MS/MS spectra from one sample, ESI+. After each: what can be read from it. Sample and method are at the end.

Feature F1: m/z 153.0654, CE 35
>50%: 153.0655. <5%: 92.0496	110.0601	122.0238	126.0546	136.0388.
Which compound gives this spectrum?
[M+H]+ of C7H8N2O2: N1-Methyl-2-pyridone-5-carboxamide, Cn1cc(C(N)=O)ccc1=O. Class: Pyridines and derivatives. (p = 0.94). It comes off at 3.1 min.
Ranked candidates for C7H8N2O2 [M+H]+: N1-Methyl-2-pyridone-5-carboxamide, Cn1cc(C(N)=O)ccc1=O (0.94); something else (0.06)
Fragment ions: m/z 92.0496 C6H6N+ (CH3NO2 lost); m/z 110.0601 C6H8NO+ (HNCO lost); m/z 122.0238 C6H4NO2+ (CH5N lost); m/z 126.0546 C6H8NO2+ (HCN lost); m/z 136.0388 C7H6NO2+ (NH3 lost); m/z 153.0655 C7H9N2O2+ precursor

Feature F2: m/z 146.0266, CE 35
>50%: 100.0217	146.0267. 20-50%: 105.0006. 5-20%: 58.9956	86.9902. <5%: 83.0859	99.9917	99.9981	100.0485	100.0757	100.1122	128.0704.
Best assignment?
The ion is C5H8NO2S+. Class: Carboxylic acids and derivatives. (p = 1.00). It comes off at 3.3 min.
Fragment ions: m/z 58.9956 C2H3S+ (C3H5NO2 lost); m/z 86.9902 C3H3OS+ (C2H5NO lost); m/z 100.0217 C4H6NS+ (CH2O2 lost); m/z 105.0006 C3H5O2S+ (C2H3N lost); m/z 146.0267 C5H8NO2S+ precursor

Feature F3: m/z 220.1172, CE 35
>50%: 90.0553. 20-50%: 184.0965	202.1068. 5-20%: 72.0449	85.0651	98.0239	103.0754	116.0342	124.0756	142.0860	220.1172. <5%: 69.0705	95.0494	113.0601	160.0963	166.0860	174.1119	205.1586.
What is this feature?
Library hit: pantothenic acid; C9H17NO5; [M+H]+; C(=O)(O)CCNC(=O)C(O)C(C)(C)CO. Belongs to Organooxygen compounds. It comes off at 3.3 min.
Fragment ions: m/z 69.0705 C5H9+; m/z 72.0449 C3H6NO+; m/z 85.0651 C5H9O+; m/z 90.0553 C3H8NO2+; m/z 95.0494 C6H7O+; m/z 98.0239 C4H4NO2+; m/z 103.0754 C5H11O2+ (*C(O)C(C)(C)CO); m/z 113.0601 C6H9O2+; m/z 116.0342 C4H6NO3+ (*C(=O)NCCC(=O)O); m/z 124.0756 C7H10NO+ (C2H8O4 lost); m/z 142.0860 C7H12NO2+ (C2H6O3 lost); m/z 160.0963 C7H14NO3+ (*CNC(=O)C(O)C(C)(C)CO); m/z 166.0860 C9H12NO2+ (3 H2O lost); m/z 174.1119 C8H16NO3+ (CH2O2 lost); m/z 184.0965 C9H14NO3+ (2 H2O lost); m/z 202.1068 C9H16NO4+ (H2O lost); m/z 220.1172 C9H18NO5+ precursor

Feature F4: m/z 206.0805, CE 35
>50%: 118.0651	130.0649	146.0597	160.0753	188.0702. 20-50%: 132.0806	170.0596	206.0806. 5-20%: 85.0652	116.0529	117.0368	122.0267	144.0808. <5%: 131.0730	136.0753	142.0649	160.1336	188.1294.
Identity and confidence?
Indolelactic acid, C11H11NO3, [M+H]+, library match (level 2). SMILES O=C(O)C(O)Cc1c[nH]c2ccccc12. Class: Organoheterocyclic compounds > Indoles and derivatives. It comes off at 3.3 min.
Fragment ions: m/z 118.0651 C8H8N+ (*c1c[nH]c2ccccc12); m/z 130.0649 C9H8N+ indolylmethyl (quinolinium); m/z 132.0806 C9H10N+ (*Cc1c[nH]c2ccccc12); m/z 142.0649 C10H8N+ (CH2O2 + H2O lost); m/z 144.0808 C10H10N+ (CH2O3 lost); m/z 146.0597 C9H8NO+ (C2H4O2 lost); m/z 160.0753 C10H10NO+ (CH2O2 lost); m/z 170.0596 C11H8NO+ (2 H2O lost); m/z 188.0702 C11H10NO2+ (H2O lost); m/z 206.0806 C11H12NO3+ precursor

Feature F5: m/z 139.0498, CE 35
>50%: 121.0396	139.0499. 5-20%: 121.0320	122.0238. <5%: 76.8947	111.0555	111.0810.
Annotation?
C6H7N2O2+; most likely C6H6N2O2 as [M+H]+. No structure assigned. (p = 0.95). It comes off at 3.4 min.
Ranked candidates for C6H6N2O2 [M+H]+: 6-aminonicotinic acid, Nc1ccc(C(=O)O)cn1 (0.30); 2-aminonicotinic acid, Nc1ncccc1C(=O)O (0.12); Urocanic acid, O=C(O)C=Cc1cnc[nH]1 (0.07); N=c1c(=N)c(=CO)c1=CO (0.04); something else (0.47)
Fragment ions: m/z 111.0555 C5H7N2O+ (CO lost); m/z 121.0396 C6H5N2O+ (H2O lost); m/z 122.0238 C6H4NO2+ (NH3 lost); m/z 139.0499 C6H7N2O2+ precursor

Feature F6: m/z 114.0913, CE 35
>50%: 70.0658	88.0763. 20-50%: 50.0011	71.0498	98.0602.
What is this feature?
The ion is C6H12NO+. (p = 0.94). It comes off at 3.5 min.
Ranked candidates for C6H11NO [M+H]+: 2,4,5-trimethyl-2,5-dihydro-1,3-oxazole, CC1=NC(C)OC1C (0.26); something else (0.74)
Fragment ions: m/z 70.0658 C4H8N+ (C2H4O lost); m/z 71.0498 C4H7O+ (C2H5N lost); m/z 88.0763 C4H10NO+ (C2H2 lost); m/z 98.0602 C5H8NO+ (CH4 lost)

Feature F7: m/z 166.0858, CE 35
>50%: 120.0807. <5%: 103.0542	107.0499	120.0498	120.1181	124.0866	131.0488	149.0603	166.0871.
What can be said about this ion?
Neutral formula C9H11NO2 ([M+H]+); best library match Phenylalanine, SMILES NC(Cc1ccccc1)C(=O)O. Compound class: Carboxylic acids and derivatives. It comes off at 3.6 min.
Fragment ions: m/z 103.0542 C8H7+ (CH5NO2 lost); m/z 107.0499 C7H7O+ (C2H5NO lost); m/z 120.0807 C8H10N+ (CH2O2 lost); m/z 131.0488 C9H7O+ (H2O + NH3 lost); m/z 149.0603 C9H9O2+ (NH3 lost); m/z 166.0871 C9H12NO2+ precursor

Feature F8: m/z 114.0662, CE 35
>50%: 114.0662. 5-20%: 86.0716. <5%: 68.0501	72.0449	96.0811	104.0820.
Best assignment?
The ion is C4H8N3O+. (p = 1.00). It comes off at 3.6 min.
Ranked candidates: Creatinine, Cn1cc(O)nc1N as [M+H]+ (0.14); Creatine, CN(CC(=O)O)C(=N)N as [M+H-H2O]+ (0.12); something else (0.74)
Fragment ions: m/z 72.0449 C3H6NO+ (CH2N2 lost); m/z 86.0716 C3H8N3+ (CO lost); m/z 114.0662 C4H8N3O+ precursor

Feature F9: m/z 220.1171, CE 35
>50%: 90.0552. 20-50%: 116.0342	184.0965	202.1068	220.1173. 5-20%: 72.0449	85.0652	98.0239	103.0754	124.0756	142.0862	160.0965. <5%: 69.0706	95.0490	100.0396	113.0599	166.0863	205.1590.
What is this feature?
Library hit: pantothenic acid; C9H17NO5; [M+H]+; CC(C)(CO)C(O)C(=O)NCCC(=O)O. (Organic oxygen compounds > Organooxygen compounds). It comes off at 3.7 min.
Fragment ions: m/z 69.0706 C5H9+; m/z 72.0449 C3H6NO+; m/z 85.0652 C5H9O+; m/z 90.0552 C3H8NO2+; m/z 95.0490 C6H7O+; m/z 98.0239 C4H4NO2+; m/z 100.0396 C4H6NO2+; m/z 103.0754 C5H11O2+ (*C(O)C(C)(C)CO); m/z 113.0599 C6H9O2+; m/z 116.0342 C4H6NO3+ (*C(=O)NCCC(=O)O); m/z 124.0756 C7H10NO+ (C2H8O4 lost); m/z 142.0862 C7H12NO2+ (C2H6O3 lost); m/z 160.0965 C7H14NO3+ (*CNC(=O)C(O)C(C)(C)CO); m/z 166.0863 C9H12NO2+ (3 H2O lost); m/z 184.0965 C9H14NO3+ (2 H2O lost); m/z 202.1068 C9H16NO4+ (H2O lost); m/z 220.1173 C9H18NO5+ precursor

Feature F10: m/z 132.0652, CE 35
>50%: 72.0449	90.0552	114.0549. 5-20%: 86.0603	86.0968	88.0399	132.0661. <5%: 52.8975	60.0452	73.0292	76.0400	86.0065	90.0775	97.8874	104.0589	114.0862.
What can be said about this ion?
C5H10NO3+; most likely C5H9NO3 as [M+H]+. No structure assigned. Class: Carboxylic acids and derivatives. (p = 1.00). It comes off at 3.9 min.
Ranked candidates for C5H9NO3 [M+H]+: N-Acetyl-beta-alanine, CC(=O)NCCC(=O)O (0.43); N-acetylalanine, CC(=O)NC(C)C(=O)O (0.14); something else (0.43)
Fragment ions: m/z 72.0449 C3H6NO+ (C2H4O2 lost); m/z 86.0603 C4H8NO+ (CH2O2 lost); m/z 88.0399 C3H6NO2+ (C2H4O lost); m/z 90.0552 C3H8NO2+ (C2H2O lost); m/z 114.0549 C5H8NO2+ (H2O lost); m/z 132.0661 C5H10NO3+ precursor

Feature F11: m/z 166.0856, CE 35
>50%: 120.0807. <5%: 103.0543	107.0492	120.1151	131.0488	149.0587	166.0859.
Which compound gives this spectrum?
Level 2: Phenylalanine | C9H11NO2 | [M+H]+ | NC(Cc1ccccc1)C(=O)O. Compound class: Organic acids and derivatives / Carboxylic acids and derivatives. It comes off at 4.0 min.
Fragment ions: m/z 103.0543 C8H7+ (CH5NO2 lost); m/z 107.0492 C7H7O+ (C2H5NO lost); m/z 120.0807 C8H10N+ (CH2O2 lost); m/z 131.0488 C9H7O+ (H2O + NH3 lost); m/z 149.0587 C9H9O2+ (NH3 lost); m/z 166.0859 C9H12NO2+ precursor

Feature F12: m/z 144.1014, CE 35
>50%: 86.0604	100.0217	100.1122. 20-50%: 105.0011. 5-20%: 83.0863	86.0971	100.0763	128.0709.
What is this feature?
The ion is C7H14NO2+. (p = 0.90). It comes off at 4.1 min.
Fragment ions: m/z 83.0863 C6H11+ (CH3NO2 lost); m/z 86.0604 C4H8NO+ (C3H6O lost); m/z 86.0971 C5H12N+ (C2H2O2 lost); m/z 100.0763 C5H10NO+ (C2H4O lost); m/z 100.1122 C6H14N+ (CO2 lost); m/z 128.0709 C6H10NO2+ (CH4 lost)

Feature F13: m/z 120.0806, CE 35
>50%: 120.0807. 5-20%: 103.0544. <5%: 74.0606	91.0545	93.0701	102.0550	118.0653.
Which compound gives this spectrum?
The ion is C8H10N+. (p = 1.00). It comes off at 4.2 min.
Fragment ions: m/z 91.0545 C7H7+ (CH3N lost); m/z 93.0701 C7H9+ (HCN lost); m/z 103.0544 C8H7+ (NH3 lost); m/z 120.0807 C8H10N+ precursor

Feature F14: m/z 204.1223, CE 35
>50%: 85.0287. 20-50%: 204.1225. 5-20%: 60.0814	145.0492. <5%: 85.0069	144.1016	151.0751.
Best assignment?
The ion is C9H18NO4+. Class: Carboxylic acids and derivatives. (p = 1.00). It comes off at 4.2 min.
Fragment ions: m/z 60.0814 C3H10N+; m/z 85.0287 C4H5O2+; m/z 144.1016 C7H14NO2+ (C2H4O2 lost); m/z 145.0492 C6H9O4+ (C3H9N lost); m/z 204.1225 C9H18NO4+ precursor

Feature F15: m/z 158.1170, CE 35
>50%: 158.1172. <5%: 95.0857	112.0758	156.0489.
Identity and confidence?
The ion is C8H16NO2+. (p = 0.99). It comes off at 4.7 min.
Fragment ions: m/z 95.0857 C7H11+ (CH5NO2 lost); m/z 112.0758 C6H10NO+ (C2H6O lost); m/z 158.1172 C8H16NO2+ precursor

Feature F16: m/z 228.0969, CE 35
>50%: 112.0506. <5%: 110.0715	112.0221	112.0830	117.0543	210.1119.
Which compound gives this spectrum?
The ion is C9H14N3O4+. (p = 1.00). It comes off at 4.7 min.
Fragment ions: m/z 112.0506 C4H6N3O+

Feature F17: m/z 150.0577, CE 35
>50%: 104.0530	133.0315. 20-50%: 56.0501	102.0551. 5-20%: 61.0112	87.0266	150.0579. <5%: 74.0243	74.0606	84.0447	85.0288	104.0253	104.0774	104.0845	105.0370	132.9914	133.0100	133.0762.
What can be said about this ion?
Putatively Methionine (C5H11NO2S, [M+H]+): C(=O)(O)C(N)CCSC. Compound class: Organic acids and derivatives > Carboxylic acids and derivatives. It comes off at 4.7 min.
Fragment ions: m/z 56.0501 C3H6N+ (C2H6O2S lost); m/z 61.0112 C2H5S+ (C3H7NO2 lost); m/z 74.0243 C2H4NO2+ (C3H8S lost); m/z 74.0606 C3H8NO+ (C2H4OS lost); m/z 84.0447 C4H6NO+ (CH6OS lost); m/z 85.0288 C4H5O2+ (CH7NS lost); m/z 87.0266 C4H7S+ (CH5NO2 lost); m/z 102.0551 C4H8NO2+ (CH4S lost); m/z 104.0530 C4H10NS+ (CH2O2 lost); m/z 105.0370 C4H9OS+ (CH3NO lost); m/z 133.0315 C5H9O2S+ (NH3 lost); m/z 150.0579 C5H12NO2S+ precursor

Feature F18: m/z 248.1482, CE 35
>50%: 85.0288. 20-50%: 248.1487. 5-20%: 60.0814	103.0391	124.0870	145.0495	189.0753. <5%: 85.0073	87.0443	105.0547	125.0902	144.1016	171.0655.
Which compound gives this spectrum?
Lipid CAR 4:0;O (C11H21NO5, [M+H]+), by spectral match. Compound class: acylcarnitine. It comes off at 4.8 min.
Fragment ions: m/z 60.0814 C3H10N+; m/z 85.0288 C4H5O2+; m/z 103.0391 C4H7O3+; m/z 144.1016 C7H14NO2+; m/z 189.0753 C8H13O5+ (C3H9N lost); m/z 248.1487 C11H22NO5+ precursor

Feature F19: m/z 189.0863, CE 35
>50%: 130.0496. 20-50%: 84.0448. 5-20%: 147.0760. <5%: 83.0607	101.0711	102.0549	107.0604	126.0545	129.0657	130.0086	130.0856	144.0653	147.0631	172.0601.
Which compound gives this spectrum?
Level 2: Aceglutamide | C7H12N2O4 | [M+H]+ | CC(=O)NC(CCC(N)=O)C(=O)O. (Organic acids and derivatives / Carboxylic acids and derivatives). It comes off at 4.8 min.
Fragment ions: m/z 83.0607 C4H7N2+; m/z 84.0448 C4H6NO+; m/z 101.0711 C4H9N2O+ (C3H4O3 lost); m/z 102.0549 C4H8NO2+ (C3H5NO2 lost); m/z 126.0545 C6H8NO2+ (CH5NO2 lost); m/z 129.0657 C5H9N2O2+ (C2H4O2 lost); m/z 130.0496 C5H8NO3+ (C2H5NO lost); m/z 144.0653 C6H10NO3+ (CH3NO lost); m/z 147.0760 C5H11N2O3+ (C2H2O lost); m/z 172.0601 C7H10NO4+ (NH3 lost)

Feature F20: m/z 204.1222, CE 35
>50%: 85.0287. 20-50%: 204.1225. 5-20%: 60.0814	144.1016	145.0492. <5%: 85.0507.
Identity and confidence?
The ion is C9H18NO4+. Class: Carboxylic acids and derivatives. (p = 1.00). It comes off at 4.8 min.
Fragment ions: m/z 60.0814 C3H10N+; m/z 85.0287 C4H5O2+; m/z 144.1016 C7H14NO2+ (C2H4O2 lost); m/z 145.0492 C6H9O4+ (C3H9N lost); m/z 204.1225 C9H18NO4+ precursor

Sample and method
Sample origin: Mus musculus
Mass spectrometer: Thermo Q Exactive Orbitrap
Sample metadata: health: diabetic pregnancy (hyperglycemic); material: maternal serum; time: embryonic day 12; treatment: 13C-glucose infusion of dam for 3 hours; genotype: Akita diabetic dam; chromatography: HILIC; SeQuant ZIC-HILIC (150 x 2.1mm,5um)
Project: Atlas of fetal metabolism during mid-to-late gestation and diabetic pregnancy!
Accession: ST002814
